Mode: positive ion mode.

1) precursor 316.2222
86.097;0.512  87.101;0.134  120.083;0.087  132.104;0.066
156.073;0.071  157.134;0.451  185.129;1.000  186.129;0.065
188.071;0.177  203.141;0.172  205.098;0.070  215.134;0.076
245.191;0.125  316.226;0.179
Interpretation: C15H30N3O4+; most likely C15H29N3O4 as [M+H]+. No structure assigned. Confidence 0.94. RT = 2.8 min.
Fragment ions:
86.097 = C5H12N+
157.134 = C8H17N2O+
185.129 = C9H17N2O2+
186.129 = C13H16N+
316.226 = C15H30N3O4+ precursor

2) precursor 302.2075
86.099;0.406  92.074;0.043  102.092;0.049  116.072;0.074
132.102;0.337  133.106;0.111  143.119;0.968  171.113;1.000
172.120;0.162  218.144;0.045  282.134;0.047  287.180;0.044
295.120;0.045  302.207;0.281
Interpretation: C14H28N3O4+; most likely C14H27N3O4 as [M+H]+. No structure assigned. Confidence 0.96. RT = 2.8 min.
Fragment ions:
102.092 = C5H12NO+
116.072 = C5H10NO2+
132.102 = C6H14NO2+
143.119 = C7H15N2O+
171.113 = C8H15N2O2+
302.207 = C14H28N3O4+ precursor
Structure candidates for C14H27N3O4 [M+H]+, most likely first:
Gly-Leu-Ile, CCC(C)C(NC(=O)C(CC(C)C)NC(=O)CN)C(=O)O (0.07)
Gly-Leu-Leu, CC(C)CC(NC(=O)C(CC(C)C)NC(=O)CN)C(=O)O (0.05)
CC(C)CC(N)C(=O)NCC(=O)NC(CC(C)C)C(=O)O (0.04)
Gly-Ile-Leu, CCC(C)C(NC(=O)CN)C(=O)NC(CC(C)C)C(=O)O (0.04)
Gly-Ile-Ile, CCC(C)C(NC(=O)C(NC(=O)CN)C(C)CC)C(=O)O (0.04)
other (0.76)

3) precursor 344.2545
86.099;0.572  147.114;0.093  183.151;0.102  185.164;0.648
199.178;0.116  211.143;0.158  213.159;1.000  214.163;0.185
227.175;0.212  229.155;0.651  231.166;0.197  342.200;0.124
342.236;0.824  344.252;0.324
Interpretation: C17H34N3O4+; most likely C17H33N3O4 as [M+H]+. No structure assigned. Confidence 0.97. RT = 2.9 min.
Fragment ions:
147.114 = C6H15N2O2+
183.151 = C10H19N2O+
185.164 = C10H21N2O+
199.178 = C11H23N2O+
211.143 = C11H19N2O2+
213.159 = C11H21N2O2+
227.175 = C12H23N2O2+
229.155 = C11H21N2O3+
344.252 = C17H34N3O4+ precursor

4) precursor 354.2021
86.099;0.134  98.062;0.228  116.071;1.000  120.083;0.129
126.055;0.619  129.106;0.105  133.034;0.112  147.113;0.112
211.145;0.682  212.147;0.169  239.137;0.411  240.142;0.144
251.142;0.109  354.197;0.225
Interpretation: C17H28N3O5+; most likely C17H27N3O5 as [M+H]+. No structure assigned. Class: Carboxylic acids and derivatives. Confidence 0.93. RT = 3.0 min.
Fragment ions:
116.071 = C5H10NO2+
126.055 = C6H8NO2+
147.113 = C6H15N2O2+
211.145 = C11H19N2O2+
239.137 = C12H19N2O3+
Structure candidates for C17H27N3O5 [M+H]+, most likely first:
CCC(C)C(NC(=O)C1CCCN1C=O)C(=O)N1CCCC1C(=O)O (in silico) (0.12)
CC(C)CC(NC(=O)C1CCCN1C=O)C(=O)N1CCCC1C(=O)O (in silico) (0.06)
other (0.82)

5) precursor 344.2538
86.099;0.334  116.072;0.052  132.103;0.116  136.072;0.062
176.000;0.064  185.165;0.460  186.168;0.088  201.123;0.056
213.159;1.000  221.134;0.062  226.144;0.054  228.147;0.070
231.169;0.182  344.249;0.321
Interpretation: C17H34N3O4+; most likely C17H33N3O4 as [M+H]+. No structure assigned. Class: Polypeptides. Confidence 0.94. RT = 3.1 min.
Fragment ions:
132.103 = C6H14NO2+
136.072 = C3H10N3O3+
185.165 = C10H21N2O+
201.123 = C9H17N2O3+
213.159 = C11H21N2O2+
226.144 = C12H20NO3+
231.169 = C11H23N2O3+

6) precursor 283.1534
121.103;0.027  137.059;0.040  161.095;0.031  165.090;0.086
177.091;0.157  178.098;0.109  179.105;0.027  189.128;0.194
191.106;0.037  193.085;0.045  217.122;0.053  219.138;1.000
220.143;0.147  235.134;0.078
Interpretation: C15H23O5+; most likely C15H22O5 as [M+H]+. No structure assigned. Confidence 0.95. RT = 3.4 min.
Fragment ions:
165.090 = C10H13O2+
177.091 = C11H13O2+
189.128 = C13H17O+
193.085 = C11H13O3+
217.122 = C14H17O2+
219.138 = C14H19O2+
235.134 = C14H19O3+

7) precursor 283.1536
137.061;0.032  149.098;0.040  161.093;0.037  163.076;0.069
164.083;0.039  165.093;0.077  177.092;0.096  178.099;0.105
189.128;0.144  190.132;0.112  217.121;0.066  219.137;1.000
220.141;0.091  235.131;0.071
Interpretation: C15H23O5+; most likely C15H22O5 as [M+H]+. No structure assigned. Confidence 0.94. RT = 3.4 min.
Fragment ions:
163.076 = C10H11O2+
177.092 = C11H13O2+
189.128 = C13H17O+
217.121 = C14H17O2+
219.137 = C14H19O2+
235.131 = C14H19O3+

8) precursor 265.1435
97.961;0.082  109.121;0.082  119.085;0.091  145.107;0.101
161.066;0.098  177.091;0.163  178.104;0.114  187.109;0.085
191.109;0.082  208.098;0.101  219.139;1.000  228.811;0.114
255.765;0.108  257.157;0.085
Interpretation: Ion formula C15H21O4+; adduct and structure open. Confidence 0.93. RT = 3.4 min.
Fragment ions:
119.085 = C9H11+
177.091 = C11H13O2+
219.139 = C14H19O2+

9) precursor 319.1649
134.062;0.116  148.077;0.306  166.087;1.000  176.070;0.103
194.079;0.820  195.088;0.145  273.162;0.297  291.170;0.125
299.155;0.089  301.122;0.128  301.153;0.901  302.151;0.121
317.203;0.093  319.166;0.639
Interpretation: C17H23N2O4+; most likely C17H22N2O4 as [M+H]+. No structure assigned. Confidence 0.91. RT = 3.7 min.
Fragment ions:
166.087 = C9H12NO2+
176.070 = C10H10NO2+
194.079 = C10H12NO3+
273.162 = C16H21N2O2+
291.170 = C16H23N2O3+
301.153 = C17H21N2O3+
319.166 = C17H23N2O4+ precursor

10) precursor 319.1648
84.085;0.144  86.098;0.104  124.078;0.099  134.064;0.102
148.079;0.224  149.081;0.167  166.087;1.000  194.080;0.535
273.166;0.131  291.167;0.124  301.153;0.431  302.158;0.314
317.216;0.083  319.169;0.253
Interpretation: Ion formula C17H23N2O4+; adduct and structure open. Confidence 0.93. RT = 3.8 min.
Fragment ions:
149.081 = C6H13O4+
166.087 = C9H12NO2+
194.080 = C10H12NO3+
291.167 = C16H23N2O3+
301.153 = C17H21N2O3+
Structure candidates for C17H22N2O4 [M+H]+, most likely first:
CCc1c(Cc2[nH]c(C(=O)O)c(C)c2CC)[nH]c(C(=O)O)c1C (0.15)
COc1ccc([NH2+][O-])c(CCCc2cc(OC)ccc2[NH2+][O-])c1 (in silico) (0.03)
other (0.82)

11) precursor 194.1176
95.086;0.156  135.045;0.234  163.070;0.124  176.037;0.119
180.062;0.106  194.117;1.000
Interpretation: Ion formula C11H16NO2+; adduct and structure open. Confidence 0.93. RT = 4.0 min.
Fragment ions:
95.086 = C7H11+
135.045 = C8H7O2+
194.117 = C11H16NO2+ precursor

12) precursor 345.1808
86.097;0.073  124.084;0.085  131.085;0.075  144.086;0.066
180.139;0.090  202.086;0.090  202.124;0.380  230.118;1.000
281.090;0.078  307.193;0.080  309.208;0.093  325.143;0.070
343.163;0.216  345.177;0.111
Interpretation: C19H25N2O4+; most likely C19H24N2O4 as [M+H]+. No structure assigned. Confidence 0.94. RT = 4.0 min.
Fragment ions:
86.097 = C5H12N+
131.085 = C10H11+
180.139 = C11H18NO+
202.086 = C12H12NO2+
202.124 = C13H16NO+
230.118 = C14H16NO2+
345.177 = C19H25N2O4+ precursor

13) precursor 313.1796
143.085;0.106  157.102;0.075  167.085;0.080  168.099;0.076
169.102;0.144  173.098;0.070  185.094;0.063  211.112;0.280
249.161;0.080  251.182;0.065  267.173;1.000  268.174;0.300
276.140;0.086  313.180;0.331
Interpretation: Ion formula C20H25O3+; adduct and structure open. Confidence 1.00. RT = 4.1 min.
Fragment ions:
143.085 = C11H11+
157.102 = C12H13+
167.085 = C13H11+
169.102 = C13H13+
211.112 = C15H15O+
249.161 = C19H21+
251.182 = C19H23+
267.173 = C19H23O+
313.180 = C20H25O3+ precursor

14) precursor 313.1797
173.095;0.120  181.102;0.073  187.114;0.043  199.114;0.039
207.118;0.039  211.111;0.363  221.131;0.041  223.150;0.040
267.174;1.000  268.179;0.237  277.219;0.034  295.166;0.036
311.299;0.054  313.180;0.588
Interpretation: Ion formula C20H25O3+; adduct and structure open. Confidence 1.00. RT = 4.1 min.
Fragment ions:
173.095 = C12H13O+
181.102 = C14H13+
211.111 = C15H15O+
221.131 = C17H17+
223.150 = C17H19+
267.174 = C19H23O+
313.180 = C20H25O3+ precursor

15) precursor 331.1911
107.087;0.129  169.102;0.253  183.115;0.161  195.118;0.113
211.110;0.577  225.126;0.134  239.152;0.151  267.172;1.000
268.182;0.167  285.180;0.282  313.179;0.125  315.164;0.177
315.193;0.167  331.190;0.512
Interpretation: Ion formula C20H27O4+; adduct and structure open. Confidence 1.00. RT = 4.1 min.
Fragment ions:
107.087 = C8H11+
169.102 = C13H13+
183.115 = C14H15+
195.118 = C15H15+
211.110 = C15H15O+
225.126 = C16H17O+
267.172 = C19H23O+
313.179 = C20H25O3+
331.190 = C20H27O4+ precursor

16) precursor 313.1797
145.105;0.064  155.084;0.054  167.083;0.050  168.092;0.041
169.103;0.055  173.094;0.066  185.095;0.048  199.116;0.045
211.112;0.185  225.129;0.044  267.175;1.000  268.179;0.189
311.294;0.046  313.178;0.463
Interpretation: Ion formula C20H25O3+; adduct and structure open. Confidence 1.00. RT = 4.2 min.
Fragment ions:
155.084 = C12H11+
185.095 = C13H13O+
211.112 = C15H15O+
225.129 = C16H17O+
267.175 = C19H23O+
313.178 = C20H25O3+ precursor

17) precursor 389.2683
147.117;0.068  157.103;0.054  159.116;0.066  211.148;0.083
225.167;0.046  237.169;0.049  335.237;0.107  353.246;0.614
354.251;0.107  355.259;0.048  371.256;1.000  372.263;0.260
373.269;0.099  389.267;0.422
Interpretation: Ion formula C24H37O4+; adduct and structure open. Class: Steroids and steroid derivatives. Confidence 1.00. RT = 4.3 min.
Fragment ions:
147.117 = C11H15+
159.116 = C12H15+
211.148 = C16H19+
335.237 = C24H31O+
353.246 = C24H33O2+
371.256 = C24H35O3+
389.267 = C24H37O4+ precursor
Structure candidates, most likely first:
3beta-Hydroxy-11-oxo-5beta-chol-8-en-24-oic Acid, CC(CCC(=O)O)C1CCC2C3=C(C(=O)CC21C)C1(C)CCC(O)CC1CC3 as [M+H]+ (0.04)
3,12-Diketocholanic acid, CC(CCC(=O)O)C1CCC2C3CCC4CC(=O)CCC4(C)C3CC(=O)C12C as [M+H]+ (0.04)
3beta,7alpha,12alpha-Trihydroxychol-5-en-24-oic Acid, CC(CCC(=O)O)C1CCC2C3C(O)C=C4CC(O)CCC4(C)C3CC(O)C12C as [M+H-H2O]+ (0.03)
other (0.89)

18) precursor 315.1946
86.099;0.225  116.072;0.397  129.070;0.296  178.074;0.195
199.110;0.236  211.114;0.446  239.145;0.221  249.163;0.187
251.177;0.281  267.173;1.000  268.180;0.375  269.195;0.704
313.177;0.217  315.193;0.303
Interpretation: Ion formula C20H27O3+; adduct and structure open. Confidence 0.91. RT = 4.4 min.
Fragment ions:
129.070 = C10H9+
199.110 = C14H15O+
211.114 = C15H15O+
239.145 = C17H19O+
249.163 = C19H21+
251.177 = C19H23+
267.173 = C19H23O+
315.193 = C20H27O3+ precursor

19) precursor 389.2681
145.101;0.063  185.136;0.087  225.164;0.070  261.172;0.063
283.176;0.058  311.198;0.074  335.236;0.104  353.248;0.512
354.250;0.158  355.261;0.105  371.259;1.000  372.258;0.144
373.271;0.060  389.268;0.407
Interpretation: Ion formula C24H37O4+; adduct and structure open. Class: Steroids and steroid derivatives. Confidence 1.00. RT = 4.4 min.
Fragment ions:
145.101 = C11H13+
225.164 = C17H21+
311.198 = C21H27O2+
335.236 = C24H31O+
353.248 = C24H33O2+
371.259 = C24H35O3+
389.268 = C24H37O4+ precursor

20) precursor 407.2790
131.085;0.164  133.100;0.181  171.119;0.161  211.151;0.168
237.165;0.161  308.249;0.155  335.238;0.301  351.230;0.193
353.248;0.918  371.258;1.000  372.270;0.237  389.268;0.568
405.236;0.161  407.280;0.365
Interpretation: Ion formula C24H39O5+; adduct and structure open. Class: Steroids and steroid derivatives. Confidence 1.00. RT = 4.4 min.
Fragment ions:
131.085 = C10H11+
133.100 = C10H13+
335.238 = C24H31O+
353.248 = C24H33O2+
371.258 = C24H35O3+
389.268 = C24H37O4+
407.280 = C24H39O5+ precursor

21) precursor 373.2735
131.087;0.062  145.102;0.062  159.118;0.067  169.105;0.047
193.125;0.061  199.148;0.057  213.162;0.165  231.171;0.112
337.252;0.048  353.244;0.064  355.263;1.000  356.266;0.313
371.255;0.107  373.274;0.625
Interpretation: Ion formula C24H37O3+; adduct and structure open. Class: Steroids and steroid derivatives. Confidence 0.90. RT = 4.5 min.
Fragment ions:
131.087 = C10H11+
145.102 = C11H13+
159.118 = C12H15+
199.148 = C15H19+
213.162 = C16H21+
337.252 = C24H33O+
355.263 = C24H35O2+
373.274 = C24H37O3+ precursor

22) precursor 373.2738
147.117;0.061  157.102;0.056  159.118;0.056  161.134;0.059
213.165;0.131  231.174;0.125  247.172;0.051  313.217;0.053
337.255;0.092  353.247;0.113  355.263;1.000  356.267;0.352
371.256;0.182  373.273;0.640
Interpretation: Tentative composition C24H37O3+. Class: Steroids and steroid derivatives. Confidence 0.86. RT = 4.6 min.
Fragment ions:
147.117 = C11H15+
157.102 = C12H13+
159.118 = C12H15+
161.134 = C12H17+
213.165 = C16H21+
231.174 = C16H23O+
313.217 = C21H29O2+
337.255 = C24H33O+
355.263 = C24H35O2+
373.273 = C24H37O3+ precursor

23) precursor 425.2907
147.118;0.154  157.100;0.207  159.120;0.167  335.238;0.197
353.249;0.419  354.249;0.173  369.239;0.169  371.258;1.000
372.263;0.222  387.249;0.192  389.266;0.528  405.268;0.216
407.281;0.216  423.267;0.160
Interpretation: C24H41O6+; most likely C24H40O6 as [M+H]+. No structure assigned. Class: Steroids and steroid derivatives. Confidence 1.00. RT = 4.8 min.
Fragment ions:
147.118 = C11H15+
157.100 = C12H13+
335.238 = C24H31O+
353.249 = C24H33O2+
371.258 = C24H35O3+
389.266 = C24H37O4+
407.281 = C24H39O5+
Structure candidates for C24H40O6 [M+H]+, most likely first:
CC(CCC(=O)O)C1CCC2C3C(O)C(O)C4CC(O)CCC4(C)C3CC(O)C12C (0.27)
CC(CCC(=O)O)C1CCC2C3C(O)C(O)C4CC(O)C(O)CC4(C)C3CCC12C (0.15)
CC(CCC(=O)O)C1CCC2C3C(O)CC4CCC(O)C(O)C4(C)C3CC(O)C12C (0.04)
other (0.54)

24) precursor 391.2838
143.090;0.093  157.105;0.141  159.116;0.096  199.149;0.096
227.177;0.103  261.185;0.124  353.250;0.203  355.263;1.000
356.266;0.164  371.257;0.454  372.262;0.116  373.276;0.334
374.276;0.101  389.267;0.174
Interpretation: Ion formula C24H39O4+; adduct and structure open. Confidence 1.00. RT = 4.8 min.
Fragment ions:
159.116 = C12H15+
199.149 = C15H19+
261.185 = C17H25O2+
355.263 = C24H35O2+
373.276 = C24H37O3+

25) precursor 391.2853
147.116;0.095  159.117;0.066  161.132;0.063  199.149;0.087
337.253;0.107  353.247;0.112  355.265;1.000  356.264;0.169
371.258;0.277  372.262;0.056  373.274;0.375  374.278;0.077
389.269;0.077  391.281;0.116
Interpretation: Ion formula C24H39O4+; adduct and structure open. Class: Steroids and steroid derivatives. Confidence 1.00. RT = 4.8 min.
Fragment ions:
147.116 = C11H15+
159.117 = C12H15+
161.132 = C12H17+
199.149 = C15H19+
337.253 = C24H33O+
355.265 = C24H35O2+
373.274 = C24H37O3+
391.281 = C24H39O4+ precursor

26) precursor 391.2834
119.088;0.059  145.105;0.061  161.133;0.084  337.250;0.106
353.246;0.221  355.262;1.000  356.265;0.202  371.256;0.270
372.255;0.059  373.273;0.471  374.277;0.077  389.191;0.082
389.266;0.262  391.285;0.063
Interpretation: Ion formula C24H39O4+; adduct and structure open. Class: Steroids and steroid derivatives. Confidence 1.00. RT = 4.8 min.
Fragment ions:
161.133 = C12H17+
337.250 = C24H33O+
355.262 = C24H35O2+
373.273 = C24H37O3+
391.285 = C24H39O4+ precursor

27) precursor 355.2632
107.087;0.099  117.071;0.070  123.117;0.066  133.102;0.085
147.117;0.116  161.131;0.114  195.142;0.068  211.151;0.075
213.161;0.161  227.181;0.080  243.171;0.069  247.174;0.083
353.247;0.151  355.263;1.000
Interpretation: Precursor ion composition C24H35O2+; no structure assigned. Possibly an in-source product of scan 24. RT = 4.8 min.
Fragment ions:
117.071 = C9H9+
123.117 = C9H15+
133.102 = C10H13+
147.117 = C11H15+
161.131 = C12H17+
213.161 = C16H21+
227.181 = C17H23+
355.263 = C24H35O2+ precursor

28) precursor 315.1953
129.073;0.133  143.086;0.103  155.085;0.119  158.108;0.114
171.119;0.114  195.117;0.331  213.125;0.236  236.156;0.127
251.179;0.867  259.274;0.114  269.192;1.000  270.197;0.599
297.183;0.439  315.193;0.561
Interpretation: Ion formula C20H27O3+; adduct and structure open. Confidence 1.00. RT = 4.9 min.
Fragment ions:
143.086 = C11H11+
155.085 = C12H11+
195.117 = C15H15+
213.125 = C15H17O+
251.179 = C19H23+
269.192 = C19H25O+
297.183 = C20H25O2+
315.193 = C20H27O3+ precursor

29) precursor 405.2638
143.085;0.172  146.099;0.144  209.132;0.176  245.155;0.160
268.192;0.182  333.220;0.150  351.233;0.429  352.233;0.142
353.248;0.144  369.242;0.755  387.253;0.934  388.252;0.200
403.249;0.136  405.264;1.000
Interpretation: Ion formula C24H37O5+; adduct and structure open. Class: Steroids and steroid derivatives. Confidence 0.99. RT = 5.1 min.
Fragment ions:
143.085 = C11H11+
209.132 = C16H17+
245.155 = C16H21O2+
333.220 = C24H29O+
351.233 = C24H31O2+
369.242 = C24H33O3+
387.253 = C24H35O4+
405.264 = C24H37O5+ precursor
Structure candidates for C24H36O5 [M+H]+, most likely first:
6,7-diketolithocholic acid, CC(CCC(=O)O)C1CCC2C3C(=O)C(=O)C4CC(O)CCC4(C)C3CCC12C (0.05)
2beta,3beta-Dihydroxy-6-oxo-5alpha-chol-7-en-24-oic acid, CC(CCC(=O)O)C1CCC2C3=CC(=O)C4CC(O)C(O)CC4(C)C3CCC21C (0.04)
3alpha-Hydroxy-1,7-dioxo-5beta-cholan-24-oic Acid, CC(CCC(=O)O)C1CCC2C3C(=O)CC4CC(O)CC(=O)C4(C)C3CCC12C (0.03)
other (0.88)

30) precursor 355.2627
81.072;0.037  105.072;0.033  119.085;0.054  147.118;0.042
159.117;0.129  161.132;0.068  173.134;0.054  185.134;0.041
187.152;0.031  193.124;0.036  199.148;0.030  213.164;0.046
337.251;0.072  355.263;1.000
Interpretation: Ion formula C24H35O2+; adduct and structure open. Class: Steroids and steroid derivatives. Possibly formed in the source. Confidence 0.99. RT = 5.1 min.
Fragment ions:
119.085 = C9H11+
147.118 = C11H15+
159.117 = C12H15+
161.132 = C12H17+
173.134 = C13H17+
185.134 = C14H17+
199.148 = C15H19+
213.164 = C16H21+
337.251 = C24H33O+
355.263 = C24H35O2+ precursor

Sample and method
Organism: Mus musculus
Mass spectrometer: maXis
Preparation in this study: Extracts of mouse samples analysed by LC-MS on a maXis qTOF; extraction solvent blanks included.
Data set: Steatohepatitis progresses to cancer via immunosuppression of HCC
